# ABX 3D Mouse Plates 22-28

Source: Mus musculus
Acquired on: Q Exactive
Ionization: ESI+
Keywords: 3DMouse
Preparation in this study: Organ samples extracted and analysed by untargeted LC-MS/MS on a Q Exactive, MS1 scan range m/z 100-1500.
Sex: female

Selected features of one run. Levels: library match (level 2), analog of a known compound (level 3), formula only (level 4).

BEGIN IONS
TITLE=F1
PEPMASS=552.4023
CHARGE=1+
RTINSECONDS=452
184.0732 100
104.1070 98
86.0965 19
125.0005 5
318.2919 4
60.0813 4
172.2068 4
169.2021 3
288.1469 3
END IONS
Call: LPC 20:0, C28H58NO7P, [M+H]+; lysophosphatidylcholine by its class-specific fragments.
Annotated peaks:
184.0732 = C5H15NO4P+
125.0005 = C2H6O4P+
104.1070 = C5H14NO+
86.0965 = C5H12N+

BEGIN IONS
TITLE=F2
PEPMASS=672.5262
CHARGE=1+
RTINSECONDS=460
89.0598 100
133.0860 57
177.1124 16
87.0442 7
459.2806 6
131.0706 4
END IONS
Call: C34H74NO11+; most likely C34H70O11 as [M+NH4]+. No structure assigned. Likely class: Organooxygen compounds. Estimated probability 0.92.
Annotated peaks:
459.2806 = C20H43O11+
177.1124 = C8H17O4+
133.0860 = C6H13O3+
131.0706 = C6H11O3+
89.0598 = C4H9O2+
87.0442 = C4H7O2+
Candidates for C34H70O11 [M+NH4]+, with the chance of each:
28% CCCCCCCCCCCCCCOCCOCCOCCOCCOCCOCCOCCOCCOCCOCCO
5% CCCCCCCCCCCCC(C)OCCOCCOCCOCCOCCOCCOCCOCCOCCOCCO (in silico)
67% not listed

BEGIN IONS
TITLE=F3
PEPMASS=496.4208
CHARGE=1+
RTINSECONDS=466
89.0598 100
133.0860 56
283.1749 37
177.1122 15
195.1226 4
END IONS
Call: C26H58NO7+; most likely C26H54O7 as [M+NH4]+. No structure assigned. Likely class: Organooxygen compounds. Estimated probability 0.92.
Annotated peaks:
283.1749 = C12H27O7+
Candidates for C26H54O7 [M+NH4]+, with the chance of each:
30% 3,6,9,12,15,18-Hexaoxadotriacontan-1-ol, CCCCCCCCCCCCCCOCCOCCOCCOCCOCCOCCO
7% CCCCCCCCCCCCC(C)OCCOCCOCCOCCOCCOCCO (in silico)
63% not listed

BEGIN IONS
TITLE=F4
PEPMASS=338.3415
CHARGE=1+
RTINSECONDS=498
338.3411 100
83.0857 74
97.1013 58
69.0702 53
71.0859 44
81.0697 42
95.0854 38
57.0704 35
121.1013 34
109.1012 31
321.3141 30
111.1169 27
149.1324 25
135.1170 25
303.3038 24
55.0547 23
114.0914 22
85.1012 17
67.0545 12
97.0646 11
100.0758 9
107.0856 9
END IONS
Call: [M+H]+ of FA 22:1 amide, C22H43NO; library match, given at the level the spectrum supports. The chain is known only by its carbons and double bonds. (fatty acid amide).
Annotated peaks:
338.3411 = C22H44NO+ precursor
321.3141 = C22H41O+
303.3038 = C22H39+
149.1324 = C11H17+
135.1170 = C10H15+
121.1013 = C9H13+
114.0914 = C6H12NO+
111.1169 = C8H15+
109.1012 = C8H13+
107.0856 = C8H11+
100.0758 = C5H10NO+
97.1013 = C7H13+
97.0646 = C6H9O+
95.0854 = C7H11+
85.1012 = C6H13+
83.0857 = C6H11+
81.0697 = C6H9+
71.0859 = C5H11+
69.0702 = C5H9+
67.0545 = C5H7+
57.0704 = C4H9+
55.0547 = C4H7+

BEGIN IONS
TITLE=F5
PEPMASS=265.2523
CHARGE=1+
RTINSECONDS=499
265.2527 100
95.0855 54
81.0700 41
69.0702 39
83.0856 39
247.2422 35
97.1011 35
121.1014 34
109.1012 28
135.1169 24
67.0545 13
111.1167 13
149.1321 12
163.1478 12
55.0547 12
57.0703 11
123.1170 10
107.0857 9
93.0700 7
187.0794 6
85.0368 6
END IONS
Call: FA 18:1, C18H34O2, [M+H-H2O]+ (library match). Double-bond position and branching are not determined. Class: fatty acid.
Annotated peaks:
265.2527 = C18H33O+ precursor
247.2422 = C18H31+
163.1478 = C12H19+
149.1321 = C11H17+
135.1169 = C10H15+
123.1170 = C9H15+
121.1014 = C9H13+
111.1167 = C8H15+
109.1012 = C8H13+
107.0857 = C8H11+
97.1011 = C7H13+
95.0855 = C7H11+
93.0700 = C7H9+
83.0856 = C6H11+
81.0700 = C6H9+
69.0702 = C5H9+
67.0545 = C5H7+
57.0703 = C4H9+
55.0547 = C4H7+

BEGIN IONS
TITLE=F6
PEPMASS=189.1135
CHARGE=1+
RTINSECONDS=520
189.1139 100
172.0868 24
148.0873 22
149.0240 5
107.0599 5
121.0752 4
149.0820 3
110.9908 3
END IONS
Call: Ion formula C10H13N4+; adduct and structure open. Estimated probability 1.00.
Annotated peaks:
189.1139 = C10H13N4+ precursor
172.0868 = C10H10N3+
149.0820 = C7H9N4+
148.0873 = C8H10N3+
121.0752 = C7H9N2+
107.0599 = C6H7N2+

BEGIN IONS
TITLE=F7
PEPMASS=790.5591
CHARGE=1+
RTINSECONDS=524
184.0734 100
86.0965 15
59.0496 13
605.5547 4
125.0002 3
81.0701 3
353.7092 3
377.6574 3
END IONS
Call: C42H81NO10P+; most likely C42H80NO10P as [M+H]+. No structure assigned. Likely class: Glycerophospholipids. Estimated probability 0.91.
Annotated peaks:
184.0734 = C5H15NO4P+
86.0965 = C5H12N+
59.0496 = C3H7O+

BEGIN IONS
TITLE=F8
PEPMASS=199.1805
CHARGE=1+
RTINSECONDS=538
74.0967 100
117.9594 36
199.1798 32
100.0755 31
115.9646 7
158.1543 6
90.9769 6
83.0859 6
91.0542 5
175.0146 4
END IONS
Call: C11H23N2O+; most likely C11H22N2O as [M+H]+. No structure assigned. Likely class: Organic carbonic acids and derivatives. Estimated probability 0.94.
Annotated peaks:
199.1798 = C11H23N2O+ precursor
158.1543 = C9H20NO+
100.0755 = C5H10NO+
91.0542 = C7H7+
83.0859 = C6H11+
74.0967 = C4H12N+
Candidates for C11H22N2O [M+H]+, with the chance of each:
38% 3-cyclohexyl-1,1-diethylurea, CCN(CC)C(=O)NC1CCCCC1
62% not listed

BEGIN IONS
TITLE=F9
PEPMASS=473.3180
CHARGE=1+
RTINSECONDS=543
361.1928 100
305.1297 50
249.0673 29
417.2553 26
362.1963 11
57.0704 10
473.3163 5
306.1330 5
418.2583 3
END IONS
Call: C29H46O3P+; most likely C29H45O3P as [M+H]+. No structure assigned. Likely class: Benzene and substituted derivatives. Estimated probability 0.94.
Annotated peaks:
473.3163 = C29H46O3P+ precursor
417.2553 = C25H38O3P+
361.1928 = C21H30O3P+
305.1297 = C17H22O3P+
249.0673 = C13H14O3P+
57.0704 = C4H9+
Candidates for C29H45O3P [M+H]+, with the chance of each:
25% CC(C)(C)c1ccc(OP(C)(=O)Oc2ccc(C(C)(C)C)cc2C(C)(C)C)c(C(C)(C)C)c1
14% bis(2,4-ditert-butylphenyl) methyl phosphite, COP(Oc1ccc(C(C)(C)C)cc1C(C)(C)C)Oc1ccc(C(C)(C)C)cc1C(C)(C)C
11% Cc1cc(C(C)(C)C)c(OP(O)Oc2ccc(C(C)(C)C)cc2C(C)(C)C)c(C(C)(C)C)c1
50% not listed

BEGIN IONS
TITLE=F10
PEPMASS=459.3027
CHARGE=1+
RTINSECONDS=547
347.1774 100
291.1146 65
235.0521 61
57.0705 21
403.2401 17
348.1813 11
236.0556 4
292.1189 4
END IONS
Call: C28H44O3P+; most likely C28H43O3P as [M+H]+. No structure assigned. Likely class: Benzene and substituted derivatives. Estimated probability 0.91.
Annotated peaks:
403.2401 = C24H36O3P+
347.1774 = C20H28O3P+
291.1146 = C16H20O3P+
235.0521 = C12H12O3P+
57.0705 = C4H9+
Candidates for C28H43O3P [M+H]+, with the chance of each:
49% bis(2,4-ditert-butylphenyl) hydrogen phosphite, CC(C)(C)c1ccc(OP(O)Oc2ccc(C(C)(C)C)cc2C(C)(C)C)c(C(C)(C)C)c1
3% bis(3,5-ditert-butylphenyl) hydrogen phosphite, CC(C)(C)c1cc(OP(O)Oc2cc(C(C)(C)C)cc(C(C)(C)C)c2)cc(C(C)(C)C)c1
3% bis(3,4-ditert-butylphenyl) hydrogen phosphite, CC(C)(C)c1ccc(OP(O)Oc2ccc(C(C)(C)C)c(C(C)(C)C)c2)cc1C(C)(C)C
45% not listed

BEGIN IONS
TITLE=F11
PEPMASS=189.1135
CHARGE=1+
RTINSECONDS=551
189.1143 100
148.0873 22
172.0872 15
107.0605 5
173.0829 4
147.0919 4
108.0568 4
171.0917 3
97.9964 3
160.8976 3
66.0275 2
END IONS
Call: Ion formula C10H13N4+; adduct and structure open. Estimated probability 1.00.
Annotated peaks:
189.1143 = C10H13N4+ precursor
173.0829 = C9H9N4+
172.0872 = C10H10N3+
148.0873 = C8H10N3+
147.0919 = C9H11N2+
107.0605 = C6H7N2+

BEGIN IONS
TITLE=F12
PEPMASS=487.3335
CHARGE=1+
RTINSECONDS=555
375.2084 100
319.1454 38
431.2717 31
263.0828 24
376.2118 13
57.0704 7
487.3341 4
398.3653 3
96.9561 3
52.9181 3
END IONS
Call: C30H48O3P+; most likely C30H47O3P as [M+H]+. No structure assigned. Likely class: Benzene and substituted derivatives. Estimated probability 0.98.
Annotated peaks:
487.3341 = C30H48O3P+ precursor
431.2717 = C26H40O3P+
375.2084 = C22H32O3P+
319.1454 = C18H24O3P+
263.0828 = C14H16O3P+
57.0704 = C4H9+
Candidates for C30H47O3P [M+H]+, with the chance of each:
8% CCP(=O)(Oc1ccc(C(C)(C)C)cc1C(C)(C)C)Oc1ccc(C(C)(C)C)cc1C(C)(C)C (in silico)
6% bis(2,4-ditert-butyl-6-methylphenyl) hydrogen phosphite, Cc1cc(C(C)(C)C)cc(C(C)(C)C)c1OP(O)Oc1c(C)cc(C(C)(C)C)cc1C(C)(C)C
4% bis(2,4-ditert-butylphenyl) ethyl phosphite, CCOP(Oc1ccc(C(C)(C)C)cc1C(C)(C)C)Oc1ccc(C(C)(C)C)cc1C(C)(C)C
4% bis(2,6-ditert-butyl-4-methylphenyl) hydrogen phosphite, Cc1cc(C(C)(C)C)c(OP(O)Oc2c(C(C)(C)C)cc(C)cc2C(C)(C)C)c(C(C)(C)C)c1
78% not listed

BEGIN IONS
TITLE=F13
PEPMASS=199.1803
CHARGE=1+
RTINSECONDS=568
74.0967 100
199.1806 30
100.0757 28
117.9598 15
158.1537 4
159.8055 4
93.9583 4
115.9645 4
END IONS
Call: C11H23N2O+; most likely C11H22N2O as [M+H]+. No structure assigned. Likely class: Organic carbonic acids and derivatives. Estimated probability 0.98.
Annotated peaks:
199.1806 = C11H23N2O+ precursor
100.0757 = C5H10NO+
74.0967 = C4H12N+
Candidates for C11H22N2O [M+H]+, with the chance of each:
35% 3-cyclohexyl-1,1-diethylurea, CCN(CC)C(=O)NC1CCCCC1
65% not listed

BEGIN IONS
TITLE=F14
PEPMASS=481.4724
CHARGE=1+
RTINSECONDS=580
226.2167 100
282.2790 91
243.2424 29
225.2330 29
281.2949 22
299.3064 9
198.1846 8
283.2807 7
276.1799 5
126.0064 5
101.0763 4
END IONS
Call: C30H61N2O2+; most likely C30H60N2O2 as [M+H]+. No structure assigned. Estimated probability 0.96.
Annotated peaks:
299.3064 = C18H39N2O+
282.2790 = C18H36NO+
281.2949 = C18H37N2+
243.2424 = C14H31N2O+
226.2167 = C14H28NO+
225.2330 = C14H29N2+
198.1846 = C12H24NO+
Candidates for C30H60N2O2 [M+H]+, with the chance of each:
18% CCCCCCCCCCCCCCCC(=O)NCCNC(=O)CCCCCCCCCCC (in silico)
82% not listed

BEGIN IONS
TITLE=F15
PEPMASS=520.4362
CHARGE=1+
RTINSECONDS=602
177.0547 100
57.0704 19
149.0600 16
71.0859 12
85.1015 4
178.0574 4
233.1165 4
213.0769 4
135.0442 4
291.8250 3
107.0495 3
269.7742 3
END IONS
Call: C32H58NO4+; most likely C32H54O4 as [M+NH4]+. No structure assigned. Estimated probability 0.97.
Annotated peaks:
233.1165 = C14H17O3+
177.0547 = C10H9O3+
149.0600 = C9H9O2+
85.1015 = C6H13+
71.0859 = C5H11+
57.0704 = C4H9+

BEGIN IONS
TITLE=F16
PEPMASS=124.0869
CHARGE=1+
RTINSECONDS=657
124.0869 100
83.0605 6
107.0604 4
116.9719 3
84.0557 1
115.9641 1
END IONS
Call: Ion formula C6H10N3+; adduct and structure open. Likely class: Diazines. Estimated probability 1.00.
Annotated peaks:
124.0869 = C6H10N3+ precursor
107.0604 = C6H7N2+
84.0557 = C3H6N3+
83.0605 = C4H7N2+

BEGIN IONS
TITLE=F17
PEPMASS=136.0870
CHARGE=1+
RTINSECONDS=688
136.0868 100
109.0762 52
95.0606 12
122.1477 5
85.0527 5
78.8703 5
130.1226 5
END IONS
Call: C7H10N3+; most likely C7H9N3 as [M+H]+. No structure assigned. Estimated probability 0.94.
Annotated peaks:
136.0868 = C7H10N3+ precursor
109.0762 = C6H9N2+
95.0606 = C5H7N2+
Candidates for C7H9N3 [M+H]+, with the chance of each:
22% 6,7-dihydro-5H-cyclopenta[d]pyrimidin-4-amine, Nc1ncnc2c1CCC2
4% 5-ethylpyridine-2,3-diimine, CCC1=CC(=N)C(=N)N=C1
74% not listed

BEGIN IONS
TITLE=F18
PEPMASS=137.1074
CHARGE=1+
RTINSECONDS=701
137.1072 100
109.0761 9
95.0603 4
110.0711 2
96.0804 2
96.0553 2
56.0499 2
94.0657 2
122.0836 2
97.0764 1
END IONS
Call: Ion formula C8H13N2+; adduct and structure open. Estimated probability 1.00.
Annotated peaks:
137.1072 = C8H13N2+ precursor
122.0836 = C7H10N2+•
109.0761 = C6H9N2+
97.0764 = C5H9N2+
96.0804 = C6H10N+
95.0603 = C5H7N2+
94.0657 = C6H8N+
56.0499 = C3H6N+
Candidates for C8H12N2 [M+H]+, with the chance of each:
28% 2-Isopropyl-5-methylpyrazine, Cc1cnc(C(C)C)cn1
8% 2-ethyl-3,5-dimethylpyrazine, CCc1ncc(C)nc1C
6% 2,3,5,6-Tetramethylpyrazine, Cc1nc(C)c(C)nc1C
4% 3-Ethyl-2,5-dimethylpyrazine, CCc1nc(C)cnc1C
54% not listed

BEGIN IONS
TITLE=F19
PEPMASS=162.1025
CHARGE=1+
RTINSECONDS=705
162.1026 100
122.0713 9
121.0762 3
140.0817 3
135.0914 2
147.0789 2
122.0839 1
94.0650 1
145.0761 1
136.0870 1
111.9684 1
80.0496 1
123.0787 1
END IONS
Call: Ion formula C9H12N3+; adduct and structure open. Estimated probability 1.00.
Annotated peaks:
162.1026 = C9H12N3+ precursor
147.0789 = C8H9N3+•
145.0761 = C9H9N2+
136.0870 = C7H10N3+
135.0914 = C8H11N2+
122.0839 = C7H10N2+•
122.0713 = C6H8N3+
121.0762 = C7H9N2+
94.0650 = C6H8N+
80.0496 = C5H6N+

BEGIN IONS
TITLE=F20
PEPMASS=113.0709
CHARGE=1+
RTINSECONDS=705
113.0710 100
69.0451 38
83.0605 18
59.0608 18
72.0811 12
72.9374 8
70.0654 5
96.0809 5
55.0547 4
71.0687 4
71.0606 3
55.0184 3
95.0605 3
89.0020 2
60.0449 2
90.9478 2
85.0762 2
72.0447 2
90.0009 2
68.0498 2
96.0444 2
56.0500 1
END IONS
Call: C5H9N2O+; most likely C5H8N2O as [M+H]+. No structure assigned. Estimated probability 0.90.
Annotated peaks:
113.0710 = C5H9N2O+ precursor
96.0444 = C5H6NO+
95.0605 = C5H7N2+
85.0762 = C4H9N2+
83.0605 = C4H7N2+
72.0447 = C3H6NO+
71.0606 = C3H7N2+
70.0654 = C4H8N+
69.0451 = C3H5N2+
68.0498 = C4H6N+
60.0449 = C2H6NO+
59.0608 = C2H7N2+
55.0547 = C4H7+
55.0184 = C3H3O+
Candidates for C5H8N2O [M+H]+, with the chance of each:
18% OCCn1ccnc1
82% not listed

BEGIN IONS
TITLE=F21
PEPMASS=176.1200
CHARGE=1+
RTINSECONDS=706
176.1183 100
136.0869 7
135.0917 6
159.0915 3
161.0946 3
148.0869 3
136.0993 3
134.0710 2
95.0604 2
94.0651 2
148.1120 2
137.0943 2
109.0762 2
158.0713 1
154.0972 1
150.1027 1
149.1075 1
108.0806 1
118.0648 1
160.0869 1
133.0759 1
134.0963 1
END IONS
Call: Ion formula C10H14N3+; adduct and structure open. Estimated probability 0.92.
Annotated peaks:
176.1183 = C10H14N3+ precursor
161.0946 = C9H11N3+•
160.0869 = C9H10N3+
159.0915 = C10H11N2+
150.1027 = C8H12N3+
149.1075 = C9H13N2+
148.0869 = C8H10N3+
137.0943 = C7H11N3+•
136.0993 = C8H12N2+•
136.0869 = C7H10N3+
135.0917 = C8H11N2+
134.0963 = C9H12N+
134.0710 = C7H8N3+
133.0759 = C8H9N2+
118.0648 = C8H8N+
109.0762 = C6H9N2+
108.0806 = C7H10N+
95.0604 = C5H7N2+
94.0651 = C6H8N+

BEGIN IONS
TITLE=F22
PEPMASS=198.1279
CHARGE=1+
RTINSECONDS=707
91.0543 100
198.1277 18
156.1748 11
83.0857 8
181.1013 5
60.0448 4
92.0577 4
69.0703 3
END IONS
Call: Ion formula C14H16N+; adduct and structure open. Likely class: Benzene and substituted derivatives. Estimated probability 1.00.
Annotated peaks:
198.1277 = C14H16N+ precursor
181.1013 = C14H13+
91.0543 = C7H7+
83.0857 = C6H11+

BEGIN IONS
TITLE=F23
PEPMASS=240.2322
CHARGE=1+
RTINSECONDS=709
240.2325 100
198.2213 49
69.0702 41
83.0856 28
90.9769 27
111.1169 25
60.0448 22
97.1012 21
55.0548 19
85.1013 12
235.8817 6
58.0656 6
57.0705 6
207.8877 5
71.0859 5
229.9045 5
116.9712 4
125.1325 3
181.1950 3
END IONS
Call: Ion formula C15H30NO+; adduct and structure open. Estimated probability 1.00.
Annotated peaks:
240.2325 = C15H30NO+ precursor
198.2213 = C13H28N+
181.1950 = C13H25+
125.1325 = C9H17+
111.1169 = C8H15+
97.1012 = C7H13+
85.1013 = C6H13+
83.0856 = C6H11+
71.0859 = C5H11+
69.0702 = C5H9+
60.0448 = C2H6NO+
58.0656 = C3H8N+
57.0705 = C4H9+
55.0548 = C4H7+
